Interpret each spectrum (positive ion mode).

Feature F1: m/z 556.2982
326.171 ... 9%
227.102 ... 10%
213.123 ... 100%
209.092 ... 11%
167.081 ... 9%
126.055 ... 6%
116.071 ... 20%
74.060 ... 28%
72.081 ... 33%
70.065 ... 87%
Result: Ion C25H42N5O9+, likely [M+H]+ of C25H41N5O9; structure open. RT 3.9 min.
Ranked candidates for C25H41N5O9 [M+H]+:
  0.20 CC(=O)NC(C(=O)NC(C(=O)NC(C(=O)N1CCCC1C(=O)N1CCCC1C(=O)O)C(C)C)C(C)O)C(C)O (in silico)
  0.80 none of these

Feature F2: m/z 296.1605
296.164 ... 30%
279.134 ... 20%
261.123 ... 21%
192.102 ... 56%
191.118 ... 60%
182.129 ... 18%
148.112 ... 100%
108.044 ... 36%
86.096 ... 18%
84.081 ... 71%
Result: Composition C14H22N3O4+; not identified further. RT 3.8 min.

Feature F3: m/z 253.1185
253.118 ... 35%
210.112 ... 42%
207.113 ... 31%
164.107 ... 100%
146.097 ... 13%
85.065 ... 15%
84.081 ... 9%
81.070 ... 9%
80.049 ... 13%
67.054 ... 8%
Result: Composition C12H17N2O4+; not identified further. RT 3.9 min.
Ranked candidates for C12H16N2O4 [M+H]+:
  0.08 Epoxy-hexobarbital, CN1C(=O)NC(=O)C(C)(C23CCCCC2O3)C1=O
  0.04 CN1C(=O)NC(=O)C(C)(C2=CC(O)CCC2)C1=O
  0.88 none of these

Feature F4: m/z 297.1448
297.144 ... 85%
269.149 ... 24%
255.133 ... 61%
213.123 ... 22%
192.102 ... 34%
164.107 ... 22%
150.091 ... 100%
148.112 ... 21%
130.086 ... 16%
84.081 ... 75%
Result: Ion C14H21N2O5+, likely [M+H]+ of C14H20N2O5; structure open. Class: Carboxylic acids and derivatives. RT 3.8 min.

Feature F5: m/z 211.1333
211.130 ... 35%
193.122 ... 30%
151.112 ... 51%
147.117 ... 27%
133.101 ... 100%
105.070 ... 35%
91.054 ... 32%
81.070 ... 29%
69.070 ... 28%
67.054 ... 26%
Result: [M+H]+ of Jasmonic acid (C12H18O3); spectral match. CCC=CCC1C(=O)CCC1CC(=O)O. RT 3.8 min.

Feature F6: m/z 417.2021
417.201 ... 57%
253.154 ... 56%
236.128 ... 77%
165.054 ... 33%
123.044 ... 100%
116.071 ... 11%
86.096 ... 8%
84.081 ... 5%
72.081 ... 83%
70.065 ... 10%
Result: Ion C22H29N2O6+, likely [M+H]+ of C22H28N2O6; structure open. Class: Phenols. RT 3.8 min.
Ranked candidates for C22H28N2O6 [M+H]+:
  0.20 O=C(CCc1ccc(O)c(O)c1)NCCCCNC(=O)CCc1ccc(O)c(O)c1 (in silico)
  0.04 O=C(CCc1ccc(O)cc1O)NCCCCNC(=O)CCc1ccc(O)cc1O
  0.76 none of these

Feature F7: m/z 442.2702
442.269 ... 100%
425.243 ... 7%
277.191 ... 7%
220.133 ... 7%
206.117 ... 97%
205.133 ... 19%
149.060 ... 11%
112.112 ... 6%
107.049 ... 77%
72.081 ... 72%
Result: Ion C25H36N3O4+, likely [M+H]+ of C25H35N3O4; structure open. Class: Phenols. RT 3.9 min.
Ranked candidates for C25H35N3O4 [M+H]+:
  0.17 NCCCCN(CCCNC(=O)CCc1ccc(O)cc1)C(=O)CCc1ccc(O)cc1 (in silico)
  0.03 O=C(CCc1ccc(O)cc1)NCCCCNCCCNC(=O)CCc1ccc(O)cc1 (in silico)
  0.80 none of these

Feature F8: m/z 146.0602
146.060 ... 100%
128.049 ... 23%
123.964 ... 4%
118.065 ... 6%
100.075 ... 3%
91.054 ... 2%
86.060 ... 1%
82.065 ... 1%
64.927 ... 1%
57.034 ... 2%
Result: Composition C9H8NO+; not identified further. RT 3.8 min.

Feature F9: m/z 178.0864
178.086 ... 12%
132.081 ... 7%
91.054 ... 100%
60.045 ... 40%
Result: Composition C10H12NO2+; not identified further. Class: Benzene and substituted derivatives. RT 3.8 min.

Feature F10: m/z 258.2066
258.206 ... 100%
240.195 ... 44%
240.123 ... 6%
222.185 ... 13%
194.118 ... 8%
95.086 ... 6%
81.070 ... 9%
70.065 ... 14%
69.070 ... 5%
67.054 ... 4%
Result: Ion C14H28NO3+, likely [M+H]+ of C14H27NO3; structure open. RT 3.8 min.
Ranked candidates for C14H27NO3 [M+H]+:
  0.46 CC1NC(CCCCCCCC(=O)O)CCC1O
  0.54 none of these

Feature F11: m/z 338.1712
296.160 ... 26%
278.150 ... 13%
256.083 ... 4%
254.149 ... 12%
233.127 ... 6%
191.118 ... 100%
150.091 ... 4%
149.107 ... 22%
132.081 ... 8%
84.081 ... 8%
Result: Composition C16H24N3O5+; not identified further. Class: Carboxylic acids and derivatives. RT 3.9 min.

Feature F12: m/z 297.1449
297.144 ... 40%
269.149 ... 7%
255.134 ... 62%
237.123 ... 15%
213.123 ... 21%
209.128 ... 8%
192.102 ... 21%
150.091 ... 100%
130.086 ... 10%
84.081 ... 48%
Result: Ion C14H21N2O5+, likely [M+H]+ of C14H20N2O5; structure open. Class: Carboxylic acids and derivatives. RT 3.9 min.

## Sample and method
Sample origin: Mus musculus
Acquired on: Q Exactive
Material: feces
Method: Q Exactive
Strain: C57BL/6J
Project: Hyperglycemic Gut Antibiotic Resilience
MassIVE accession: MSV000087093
